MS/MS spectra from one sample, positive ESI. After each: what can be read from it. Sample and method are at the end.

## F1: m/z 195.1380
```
137.0962[100] "C9H13O+ (loss of C3H6O)"
195.1380[96] "C12H19O2+ (precursor)"
121.1012[52] "C9H13+ (loss of C3H6O2)"
177.1275[33] "C12H17O+ (loss of H2O)"
149.1326[17] "C11H17+ (loss of CH2O2)"
135.1169[14] "C10H15+ (loss of C2H4O2)"
135.0805[13] "C9H11O+ (loss of C3H8O)"
111.0805[11] "C7H11O+ (loss of C5H8O)"
107.0855[11] "C8H11+ (loss of C4H8O2)"
119.0855[10] "C9H11+ (loss of C3H8O2)"
85.0648[8] "C5H9O+"
109.1012[7] "C8H13+ (loss of C4H6O2)"
93.0699[7] "C7H9+"
153.0911[5] "C9H13O2+ (loss of C3H6)"
159.1170[5] "C12H15+ (loss of 2 H2O)"
163.0756[4]
153.1274[4] "C10H17O+ (loss of C2H2O)"
149.0962[4] "C10H13O+ (loss of C2H6O)"
```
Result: Ion formula C12H19O2+; adduct and structure open. Confidence 1.00. Observed at 6.2 min.

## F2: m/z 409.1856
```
409.1843[100] "C21H29O8+ (precursor)"
202.0777[96]
391.1752[37] "C21H27O7+ (loss of H2O)"
331.1176[36] "C18H19O6+ (loss of C3H10O2)"
331.1538[31] "C19H23O5+ (loss of C2H6O3)"
377.1224[30]
377.1558[26]
359.1486[23] "C20H23O6+ (loss of CH6O2)"
349.1258[23]
303.1217[22] "C17H19O5+"
391.1385[21]
313.1432[21] "C19H21O4+ (loss of C2H8O4)"
271.0966[20]
317.1373[19]
289.1054[19]
285.1490[18] "C18H21O3+"
271.1329[18] "C17H19O3+"
345.1322[17] "C19H21O6+ (loss of C2H8O2)"
```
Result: C21H29O8+; most likely C21H28O8 as [M+H]+. No structure assigned. Confidence 0.94. Observed at 6.3 min.

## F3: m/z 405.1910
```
405.1907[100] "C22H29O7+ (precursor)"
202.0777[66]
387.1805[24] "C22H27O6+ (loss of H2O)"
345.1323[22] "C19H21O6+ (loss of C3H8O)"
373.1285[20]
327.1227[19] "C19H19O5+ (loss of C3H10O2)"
387.1445[18]
327.1592[17] "C20H23O4+ (loss of C2H6O3)"
373.1610[16]
299.1276[16] "C18H19O4+"
359.1482[15] "C20H23O6+ (loss of C2H6O)"
285.1123[13] "C17H17O4+"
313.1427[13] "C19H21O4+ (loss of C3H8O3)"
345.1700[13] "C20H25O5+ (loss of C2H4O2)"
271.1325[12] "C17H19O3+"
313.1071[12]
253.1223[12] "C17H17O2+"
257.1169[12] "C16H17O3+"
```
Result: Ion formula C22H29O7+; adduct and structure open. Confidence 0.99. Observed at 6.3 min.

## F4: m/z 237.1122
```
237.1114[100] "C13H17O4+ (precursor)"
209.1173[44] "C12H17O3+ (loss of CO)"
177.0911[44] "C11H13O2+ (loss of C2H4O2)"
202.0777[35]
205.0860[25] "C12H13O3+ (loss of CH4O)"
149.0961[23] "C10H13O+ (loss of C3H4O3)"
135.0805[18] "C9H11O+"
163.0754[17] "C10H11O2+ (loss of C3H6O2)"
159.0804[13] "C11H11O+ (loss of C2H6O3)"
191.1067[12] "C12H15O2+ (loss of CH2O2)"
219.1380[12]
219.1017[10] "C13H15O3+ (loss of H2O)"
177.0547[10] "C10H9O3+ (loss of C3H8O)"
205.0499[10]
177.1275[9]
163.1121[8] "C11H15O+ (loss of C2H2O3)"
107.0855[8] "C8H11+"
131.0857[7] "C10H11+"
```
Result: Ion formula C13H17O4+; adduct and structure open. Confidence 1.00. Observed at 6.3 min.

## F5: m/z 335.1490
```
335.1483[100] "C18H23O6+ (precursor)"
202.0777[49]
275.1270[26] "C16H19O4+ (loss of C2H4O2)"
317.1386[22] "C18H21O5+ (loss of H2O)"
303.1204[19]
317.1741[17]
289.1433[17] "C17H21O4+ (loss of CH2O2)"
215.1065[15] "C14H15O2+"
257.1173[14] "C16H17O3+ (loss of C2H6O3)"
229.1221[14] "C15H17O2+"
201.0911[13] "C13H13O2+"
243.1013[13] "C15H15O3+ (loss of C3H8O3)"
243.1376[12] "C16H19O2+ (loss of C2H4O4)"
261.1116[12] "C15H17O4+ (loss of C3H6O2)"
271.1330[12] "C17H19O3+ (loss of CH2O2 + H2O)"
275.0912[11] "C15H15O5+ (loss of C3H8O)"
261.1483[10] "C16H21O3+ (loss of C2H2O3)"
187.1119[10] "C13H15O+"
```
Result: Ion formula C18H23O6+; adduct and structure open. Confidence 0.99. Observed at 6.3 min.

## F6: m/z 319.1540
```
319.1525[100] "C18H23O5+ (precursor)"
202.0777[40]
259.1325[25] "C16H19O3+ (loss of C2H4O2)"
301.1427[21] "C18H21O4+ (loss of H2O)"
259.0967[19] "C15H15O4+ (loss of C3H8O)"
273.1483[16] "C17H21O3+ (loss of CH2O2)"
231.1016[13] "C14H15O3+ (loss of C4H8O2)"
213.1273[12] "C15H17O+"
227.1067[12] "C15H15O2+ (loss of C3H8O3)"
241.1221[12] "C16H17O2+ (loss of C2H6O3)"
245.1169[11] "C15H17O3+ (loss of C3H6O2)"
287.1266[11]
213.0912[10] "C14H13O2+"
287.0900[10]
231.1377[10] "C15H19O2+ (loss of C3H4O3)"
273.1119[10] "C16H17O4+ (loss of C2H6O)"
301.1064[9]
199.1120[9] "C14H15O+"
```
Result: Ion formula C18H23O5+; adduct and structure open. Confidence 1.00. Observed at 6.3 min.

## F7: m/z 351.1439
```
351.1424[100] "C18H23O7+ (precursor)"
202.0777[48]
291.1214[24]
231.1015[16] "C14H15O3+"
273.1120[16] "C16H17O4+ (loss of C2H6O3)"
319.1164[16]
333.1324[16] "C18H21O6+ (loss of H2O)"
333.1695[15]
245.1171[14] "C15H17O3+"
305.1377[13] "C17H21O5+ (loss of CH2O2)"
259.0959[12] "C15H15O4+ (loss of C3H8O3)"
259.1326[11] "C16H19O3+ (loss of C2H4O4)"
273.1479[11] "C17H21O3+ (loss of CH2O4)"
319.1521[10]
305.1734[9]
213.0907[9] "C14H13O2+"
217.1225[9] "C14H17O2+"
245.1538[9] "C16H21O2+"
```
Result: Ion formula C18H23O7+; adduct and structure open. Confidence 1.00. Observed at 6.3 min.

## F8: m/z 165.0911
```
119.0855[100] "C9H11+ (loss of CH2O2)"
165.0910[64] "C10H13O2+ (precursor)"
137.0961[50] "C9H13O+ (loss of CO)"
147.0805[32] "C10H11O+ (loss of H2O)"
91.0542[15] "C7H7+ (loss of C3H6O2)"
105.0699[6] "C8H9+ (loss of C2H4O2)"
123.0804[5] "C8H11O+ (loss of C2H2O)"
93.0698[4] "C7H9+ (loss of C3H4O2)"
109.1011[3]
147.1170[3]
```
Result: Ion formula C10H13O2+; adduct and structure open. Confidence 1.00. Observed at 6.4 min.

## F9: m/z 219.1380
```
137.0963[100] "C9H13O+ (loss of C5H6O)"
219.1381[70] "C14H19O2+ (precursor)"
202.0777[18]
159.0807[18] "C11H11O+ (loss of C3H8O)"
159.1170[13] "C12H15+ (loss of C2H4O2)"
145.1014[8] "C11H13+ (loss of C3H6O2)"
177.0912[8] "C11H13O2+ (loss of C3H6)"
201.0912[8]
191.1071[8] "C12H15O2+ (loss of C2H4)"
173.0965[7] "C12H13O+ (loss of C2H6O)"
176.1073[6]
173.1326[6] "C13H17+ (loss of CH2O2)"
131.0857[6] "C10H11+ (loss of C4H8O2)"
187.0757[5]
201.1276[5] "C14H17O+ (loss of H2O)"
203.0848[3]
163.0757[3]
```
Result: Ion formula C14H19O2+; adduct and structure open. Confidence 1.00. Observed at 6.4 min.

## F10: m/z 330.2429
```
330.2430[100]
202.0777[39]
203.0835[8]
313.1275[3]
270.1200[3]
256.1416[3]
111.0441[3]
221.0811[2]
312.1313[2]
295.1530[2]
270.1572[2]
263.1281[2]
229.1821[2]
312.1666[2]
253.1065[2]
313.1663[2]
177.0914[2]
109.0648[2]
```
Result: Unassigned. Observed at 6.4 min.

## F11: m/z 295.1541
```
295.1534[100] "C16H23O5+ (precursor)"
211.0965[40] "C11H15O4+ (loss of C5H8O)"
179.0703[27] "C10H11O3+"
202.0777[27]
263.1270[16] "C15H19O4+ (loss of CH4O)"
235.1331[12] "C14H19O3+ (loss of C2H4O2)"
277.1412[11]
235.0967[10] "C13H15O4+ (loss of C3H8O)"
207.0654[10] "C11H11O4+ (loss of C5H12O)"
151.0755[9] "C9H11O2+"
217.1222[8] "C14H17O2+ (loss of C2H6O3)"
263.0909[7]
175.0754[7] "C11H11O2+"
221.1176[7] "C13H17O3+ (loss of C3H6O2)"
207.1018[6] "C12H15O3+ (loss of C4H8O2)"
217.0859[6] "C13H13O3+ (loss of C3H10O2)"
153.0910[6] "C9H13O2+"
189.0912[6] "C12H13O2+"
```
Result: C16H23O5+; most likely C16H22O5 as [M+H]+. No structure assigned. Confidence 0.75. Observed at 6.4 min.

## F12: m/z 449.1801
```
449.1792[100] "C23H29O9+ (precursor)"
202.0777[43]
431.1707[10] "C23H27O8+ (loss of H2O)"
417.1558[10]
389.1602[9] "C21H25O7+ (loss of C2H4O2)"
371.1492[8] "C21H23O6+ (loss of C2H6O3)"
203.0838[7]
399.1433[7] "C22H23O7+ (loss of CH6O2)"
343.1544[7] "C20H23O5+"
385.1652[6] "C22H25O6+ (loss of CH2O2 + H2O)"
403.1760[6] "C22H27O7+ (loss of CH2O2)"
357.1336[6] "C20H21O6+ (loss of C3H8O3)"
431.2078[6]
375.1447[6] "C20H23O7+ (loss of C3H6O2)"
325.1439[6] "C20H21O4+"
311.1276[5] "C19H19O4+"
431.1335[5]
339.1226[5] "C20H19O5+"
```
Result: Ion formula C23H29O9+; adduct and structure open. Confidence 0.97. Observed at 6.4 min.

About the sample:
Listed for the study as a whole: Synechococcus, environmental samples
Mass spectrometer: Orbitrap Exploris 480
Run details: method: Pos mode, MS2, Orbitrap Exploris 480, C18; material: DOM extract with medium algal extract (15 ug)
Study: DOM Interlab Ring Trial LCMS - Lab 26
MassIVE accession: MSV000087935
